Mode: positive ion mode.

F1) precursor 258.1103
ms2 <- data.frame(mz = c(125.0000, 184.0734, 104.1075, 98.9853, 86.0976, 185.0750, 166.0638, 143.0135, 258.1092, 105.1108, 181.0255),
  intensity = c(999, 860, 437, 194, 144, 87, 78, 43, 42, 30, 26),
  assignment = c("C2H6O4P+", "C5H15NO4P+ phosphocholine head group", "C5H14NO+ choline", "H4O4P+", "C5H12N+", NA, "C5H13NO3P+ (piece *P(=O)([O-])OCC[N+](C)(C)C)", NA, "precursor", NA, "C5H10O5P+ (C3H11NO lost)"))
Assignment: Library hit: Glycero-3-phosphocholine; C8H20NO6P; [M+H]+; C[N+](C)(C)CCOP(=O)([O-])OCC(O)CO. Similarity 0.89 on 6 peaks. Observed at 19 s.

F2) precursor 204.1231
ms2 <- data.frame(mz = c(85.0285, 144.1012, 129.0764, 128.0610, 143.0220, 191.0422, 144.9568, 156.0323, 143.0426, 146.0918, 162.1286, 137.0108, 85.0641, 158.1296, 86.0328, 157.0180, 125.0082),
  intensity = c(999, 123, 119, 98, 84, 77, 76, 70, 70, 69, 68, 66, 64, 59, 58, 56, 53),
  assignment = c("C4H5O2+", NA, NA, NA, NA, NA, NA, NA, NA, NA, NA, NA, "C5H9O+", NA, NA, NA, NA))
Assignment: Ion formula C9H18NO4+; adduct and structure open. Estimated probability 1.00. Observed at 21 s.

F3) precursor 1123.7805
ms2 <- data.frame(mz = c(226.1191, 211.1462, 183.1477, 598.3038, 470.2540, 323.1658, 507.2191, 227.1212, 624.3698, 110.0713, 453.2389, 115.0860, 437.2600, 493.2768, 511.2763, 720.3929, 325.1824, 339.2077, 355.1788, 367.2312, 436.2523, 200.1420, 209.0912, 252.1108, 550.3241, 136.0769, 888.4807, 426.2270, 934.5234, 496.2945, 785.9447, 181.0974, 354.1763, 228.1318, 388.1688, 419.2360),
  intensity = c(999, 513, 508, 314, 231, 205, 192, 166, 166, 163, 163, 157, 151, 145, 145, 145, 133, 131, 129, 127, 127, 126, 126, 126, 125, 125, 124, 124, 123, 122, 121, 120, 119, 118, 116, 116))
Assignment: Unknown. Observed at 303 s.

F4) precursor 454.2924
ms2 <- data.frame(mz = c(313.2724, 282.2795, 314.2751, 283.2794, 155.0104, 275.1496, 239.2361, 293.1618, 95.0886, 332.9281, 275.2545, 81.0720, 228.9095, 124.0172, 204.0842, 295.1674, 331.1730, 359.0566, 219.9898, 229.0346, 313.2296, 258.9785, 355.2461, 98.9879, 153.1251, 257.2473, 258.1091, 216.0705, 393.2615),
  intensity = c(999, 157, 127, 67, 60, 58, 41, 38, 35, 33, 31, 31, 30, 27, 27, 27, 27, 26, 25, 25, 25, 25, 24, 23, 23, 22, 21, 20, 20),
  assignment = c(NA, "C18H36NO+", NA, NA, "C3H8O5P+", NA, NA, NA, NA, NA, NA, NA, NA, NA, NA, NA, NA, NA, NA, NA, NA, NA, NA, NA, NA, NA, NA, NA, NA))
Assignment: LPE 16:0, C21H44NO7P, [M+H]+; lysophosphatidylethanolamine by its class-specific fragments. Observed at 389 s.

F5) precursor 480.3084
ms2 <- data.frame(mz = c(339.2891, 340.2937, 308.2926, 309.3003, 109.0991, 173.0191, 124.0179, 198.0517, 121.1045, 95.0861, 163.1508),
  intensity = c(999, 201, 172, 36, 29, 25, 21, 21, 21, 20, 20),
  assignment = c("C21H39O3+", NA, NA, NA, NA, NA, NA, NA, NA, NA, NA))
Assignment: [M+H]+ of LPE 18:1, C23H46NO7P (rule-based lipid annotation). Observed at 400 s.

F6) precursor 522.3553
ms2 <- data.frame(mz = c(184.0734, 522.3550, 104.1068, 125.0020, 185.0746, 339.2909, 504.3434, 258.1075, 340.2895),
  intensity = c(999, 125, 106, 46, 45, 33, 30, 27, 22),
  assignment = c("C5H15NO4P+", "precursor", "C5H14NO+", NA, NA, NA, NA, NA, NA))
Assignment: Lipid: LPC 18:1 (C26H52NO7P, [M+H]+). Double-bond position and branching are not determined. Observed at 402 s.

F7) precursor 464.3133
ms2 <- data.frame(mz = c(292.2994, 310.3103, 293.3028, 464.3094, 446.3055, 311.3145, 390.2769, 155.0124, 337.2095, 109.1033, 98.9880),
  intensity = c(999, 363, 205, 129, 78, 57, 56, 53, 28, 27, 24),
  assignment = c("C20H38N+", "C20H40NO+", NA, "precursor", "C23H45NO5P+ (H2O lost)", NA, "C20H41NO4P+ (C3H6O2 lost)", NA, NA, NA, NA))
Assignment: Lipid LPE O-18:2 (C23H46NO6P, [M+H]+); chains and positions are not fixed. Estimated probability 0.90. Observed at 410 s.

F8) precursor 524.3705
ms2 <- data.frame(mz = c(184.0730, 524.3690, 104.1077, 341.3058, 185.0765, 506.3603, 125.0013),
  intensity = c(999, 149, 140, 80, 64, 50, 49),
  assignment = c("C5H15NO4P+", "precursor", "C5H14NO+", "C21H41O3+", NA, "C26H53NO6P+ (H2O lost)", NA))
Assignment: Level 3: LPC 18:0 | C26H54NO7P | [M+H]+. Observed at 429 s.

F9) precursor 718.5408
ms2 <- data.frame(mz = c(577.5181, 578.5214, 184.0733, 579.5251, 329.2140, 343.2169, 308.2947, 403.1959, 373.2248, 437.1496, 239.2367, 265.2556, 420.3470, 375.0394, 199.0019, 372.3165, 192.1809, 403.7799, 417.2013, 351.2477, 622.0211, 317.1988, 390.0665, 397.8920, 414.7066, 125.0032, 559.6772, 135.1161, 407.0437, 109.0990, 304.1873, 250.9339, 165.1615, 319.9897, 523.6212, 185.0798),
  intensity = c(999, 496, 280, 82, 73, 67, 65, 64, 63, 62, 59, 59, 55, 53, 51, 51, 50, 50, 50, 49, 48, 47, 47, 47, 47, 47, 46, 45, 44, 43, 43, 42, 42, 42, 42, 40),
  assignment = c("C37H69O4+", NA, "C5H15NO4P+", NA, NA, NA, "C20H38NO+", NA, NA, NA, "C16H31O+", NA, "C26H46NO3+", NA, NA, NA, NA, NA, NA, NA, NA, NA, NA, NA, NA, NA, NA, NA, NA, NA, NA, NA, NA, NA, NA, NA))
Assignment: Ion formula C39H77NO8P+; adduct and structure open. Likely class: Glycerophospholipids. Estimated probability 1.00. Observed at 450 s.

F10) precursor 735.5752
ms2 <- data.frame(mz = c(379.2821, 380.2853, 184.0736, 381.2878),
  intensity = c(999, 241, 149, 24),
  assignment = c("C21H40NaO4+", NA, "C9H12O4+•", NA))
Assignment: Ion formula C42H80NaO8+; adduct and structure open. Likely class: Glycerolipids. Estimated probability 0.95. Observed at 488 s.

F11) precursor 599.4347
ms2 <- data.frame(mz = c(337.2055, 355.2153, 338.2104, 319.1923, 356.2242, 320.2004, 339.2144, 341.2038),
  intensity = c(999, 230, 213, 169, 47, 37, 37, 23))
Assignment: Unassigned. Observed at 489 s.

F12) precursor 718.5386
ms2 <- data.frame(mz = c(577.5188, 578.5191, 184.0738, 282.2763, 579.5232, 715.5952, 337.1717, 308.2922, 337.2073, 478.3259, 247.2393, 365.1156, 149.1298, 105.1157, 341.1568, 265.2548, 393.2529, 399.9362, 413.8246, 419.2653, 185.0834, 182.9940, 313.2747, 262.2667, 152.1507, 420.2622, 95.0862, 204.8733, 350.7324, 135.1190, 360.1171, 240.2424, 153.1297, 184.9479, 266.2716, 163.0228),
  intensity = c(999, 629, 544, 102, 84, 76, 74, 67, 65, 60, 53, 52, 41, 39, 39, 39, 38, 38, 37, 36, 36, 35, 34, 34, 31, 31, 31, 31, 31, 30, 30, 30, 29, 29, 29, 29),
  assignment = c("C37H69O4+", NA, "C5H15NO4P+", NA, NA, NA, NA, NA, NA, NA, NA, NA, NA, NA, NA, NA, NA, NA, NA, NA, NA, NA, NA, NA, NA, NA, NA, NA, NA, NA, NA, NA, NA, NA, NA, NA))
Assignment: Ion formula C39H77NO8P+; adduct and structure open. Likely class: Glycerophospholipids. Estimated probability 1.00. Observed at 493 s.

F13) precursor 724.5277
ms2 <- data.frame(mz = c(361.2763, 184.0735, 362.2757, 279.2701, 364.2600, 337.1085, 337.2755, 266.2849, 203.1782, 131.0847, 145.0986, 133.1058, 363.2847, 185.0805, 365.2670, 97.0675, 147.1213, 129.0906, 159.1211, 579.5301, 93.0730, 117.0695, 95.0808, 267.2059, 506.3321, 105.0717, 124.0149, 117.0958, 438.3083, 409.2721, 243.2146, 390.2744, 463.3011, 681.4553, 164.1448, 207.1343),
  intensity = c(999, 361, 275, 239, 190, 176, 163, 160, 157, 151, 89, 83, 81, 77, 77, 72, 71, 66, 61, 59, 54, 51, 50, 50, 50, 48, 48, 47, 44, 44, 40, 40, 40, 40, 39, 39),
  assignment = c(NA, "C5H15NO4P+", NA, "C19H35O+", NA, NA, "C21H37O3+", "C18H36N+", NA, NA, NA, NA, NA, "C9H13O4+", NA, NA, NA, "C7H13O2+", NA, NA, NA, "C9H9+", NA, NA, NA, NA, NA, NA, NA, "C20H42O6P+", NA, NA, NA, NA, NA, NA))
Assignment: Ion formula C41H75NO7P+; adduct and structure open. Estimated probability 1.00. Observed at 558 s.

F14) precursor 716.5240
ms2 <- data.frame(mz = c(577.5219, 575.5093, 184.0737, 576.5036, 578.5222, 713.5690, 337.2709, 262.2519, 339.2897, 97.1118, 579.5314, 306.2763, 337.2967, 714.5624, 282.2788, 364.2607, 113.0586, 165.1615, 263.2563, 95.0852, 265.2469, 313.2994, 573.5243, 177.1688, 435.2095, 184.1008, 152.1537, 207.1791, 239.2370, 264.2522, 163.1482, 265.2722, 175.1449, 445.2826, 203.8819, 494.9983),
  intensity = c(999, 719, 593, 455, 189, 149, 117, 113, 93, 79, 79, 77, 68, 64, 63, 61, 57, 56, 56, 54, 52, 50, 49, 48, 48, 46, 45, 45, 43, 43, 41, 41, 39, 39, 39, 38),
  assignment = c("C37H69O4+", NA, "C5H15NO4P+", NA, NA, NA, NA, NA, "C21H39O3+", NA, NA, NA, NA, NA, "C18H36NO+", "C18H39NO4P+", NA, NA, NA, "C7H11+", NA, NA, "C38H69O3+", NA, NA, NA, NA, NA, "C16H31O+", NA, "C12H19+", NA, NA, NA, NA, NA))
Assignment: Ion formula C39H75NO8P+; adduct and structure open. Likely class: Glycerophospholipids. Estimated probability 1.00. Observed at 563 s.

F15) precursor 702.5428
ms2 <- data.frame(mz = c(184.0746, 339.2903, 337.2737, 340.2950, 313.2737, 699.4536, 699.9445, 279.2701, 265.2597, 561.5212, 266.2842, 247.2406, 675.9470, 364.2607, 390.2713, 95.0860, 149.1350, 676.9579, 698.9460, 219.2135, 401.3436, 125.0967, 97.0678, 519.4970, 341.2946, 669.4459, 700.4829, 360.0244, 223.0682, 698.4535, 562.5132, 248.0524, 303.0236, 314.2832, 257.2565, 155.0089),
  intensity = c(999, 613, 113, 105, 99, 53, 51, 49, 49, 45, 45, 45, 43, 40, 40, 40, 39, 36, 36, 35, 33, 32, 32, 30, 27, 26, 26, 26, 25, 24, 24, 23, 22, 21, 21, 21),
  assignment = c("C5H15NO4P+", "C21H39O3+", "C21H37O3+", NA, "C19H37O3+", NA, NA, "C19H35O+", NA, NA, "C18H36N+", NA, NA, "C18H39NO4P+", NA, NA, NA, NA, NA, NA, NA, NA, NA, NA, NA, NA, NA, NA, NA, NA, NA, NA, NA, NA, NA, NA))
Assignment: Ion formula C39H77NO7P+; adduct and structure open. Likely class: Glycerophospholipids. Estimated probability 0.96. Observed at 567 s.

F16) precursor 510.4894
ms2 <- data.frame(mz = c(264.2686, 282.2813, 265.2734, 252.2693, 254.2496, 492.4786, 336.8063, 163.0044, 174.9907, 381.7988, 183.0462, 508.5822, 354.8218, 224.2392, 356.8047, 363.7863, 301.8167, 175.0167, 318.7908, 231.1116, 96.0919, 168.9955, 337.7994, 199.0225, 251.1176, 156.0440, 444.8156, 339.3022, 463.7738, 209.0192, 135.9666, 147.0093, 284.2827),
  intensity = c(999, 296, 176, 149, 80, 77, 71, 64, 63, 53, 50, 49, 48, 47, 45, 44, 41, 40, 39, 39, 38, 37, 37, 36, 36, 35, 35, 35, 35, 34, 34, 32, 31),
  assignment = c("C18H34N+", NA, NA, "C17H34N+", NA, "C32H62NO2+ (H2O lost)", NA, NA, NA, NA, NA, NA, NA, NA, NA, NA, NA, NA, NA, NA, NA, NA, NA, NA, NA, NA, NA, NA, NA, NA, NA, NA, NA))
Assignment: [M+H]+ of Cer 18:1;O2/14:0, C32H63NO3 (rule-based lipid annotation). Observed at 613 s.

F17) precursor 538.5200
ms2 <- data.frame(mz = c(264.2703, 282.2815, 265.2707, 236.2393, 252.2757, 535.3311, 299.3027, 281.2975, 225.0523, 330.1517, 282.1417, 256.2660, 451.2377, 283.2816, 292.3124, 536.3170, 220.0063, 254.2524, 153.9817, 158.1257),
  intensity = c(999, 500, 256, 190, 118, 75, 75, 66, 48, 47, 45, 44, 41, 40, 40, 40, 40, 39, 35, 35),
  assignment = c("C18H34N+", NA, NA, NA, NA, NA, NA, NA, NA, NA, NA, NA, NA, NA, NA, NA, NA, NA, NA, NA))
Assignment: ceramide; Cer 18:1;O2/16:0; C34H67NO3; [M+H]+. Observed at 644 s.

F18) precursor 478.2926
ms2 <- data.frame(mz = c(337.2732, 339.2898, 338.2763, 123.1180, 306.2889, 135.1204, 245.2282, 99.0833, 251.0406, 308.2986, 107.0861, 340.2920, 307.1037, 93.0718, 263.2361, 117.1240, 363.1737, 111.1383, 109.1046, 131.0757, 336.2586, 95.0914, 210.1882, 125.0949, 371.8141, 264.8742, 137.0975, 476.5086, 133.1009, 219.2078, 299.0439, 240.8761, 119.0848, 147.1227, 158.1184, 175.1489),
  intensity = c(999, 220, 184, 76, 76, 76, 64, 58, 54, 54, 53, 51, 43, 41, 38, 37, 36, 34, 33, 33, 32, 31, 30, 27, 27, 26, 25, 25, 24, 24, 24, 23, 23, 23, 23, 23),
  assignment = c("C21H37O3+", "C21H39O3+", NA, "C9H15+", NA, NA, NA, NA, NA, NA, "C8H11+", NA, NA, NA, NA, NA, NA, NA, NA, NA, NA, NA, NA, NA, NA, NA, NA, NA, NA, NA, NA, NA, NA, NA, NA, NA))
Assignment: Level 3: LPE 18:2 | C23H44NO7P | [M+H]+. Observed at 727 s.

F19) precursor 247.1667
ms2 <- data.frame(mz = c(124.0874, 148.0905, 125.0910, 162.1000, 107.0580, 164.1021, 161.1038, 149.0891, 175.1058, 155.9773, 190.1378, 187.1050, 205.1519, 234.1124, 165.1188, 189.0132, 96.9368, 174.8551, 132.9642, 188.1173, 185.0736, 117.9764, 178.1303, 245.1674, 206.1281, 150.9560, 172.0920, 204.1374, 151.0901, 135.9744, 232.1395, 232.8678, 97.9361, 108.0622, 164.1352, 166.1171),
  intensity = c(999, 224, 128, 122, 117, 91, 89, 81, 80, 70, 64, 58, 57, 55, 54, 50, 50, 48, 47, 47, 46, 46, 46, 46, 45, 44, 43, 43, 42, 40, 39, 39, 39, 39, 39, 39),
  assignment = c("C6H10N3+", NA, NA, NA, NA, NA, NA, NA, NA, NA, NA, NA, NA, NA, NA, NA, NA, NA, NA, NA, NA, NA, NA, NA, NA, NA, NA, NA, NA, NA, NA, NA, NA, NA, NA, NA))
Assignment: Ion formula C12H19N6+; adduct and structure open. Estimated probability 0.90. Observed at 731 s.

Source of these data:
Source: Homo sapiens
Instrument: maXis
Extract: methanol-water (4:1)
Material: breast milk
Method: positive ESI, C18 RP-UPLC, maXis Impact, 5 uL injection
Clinical group: healthy
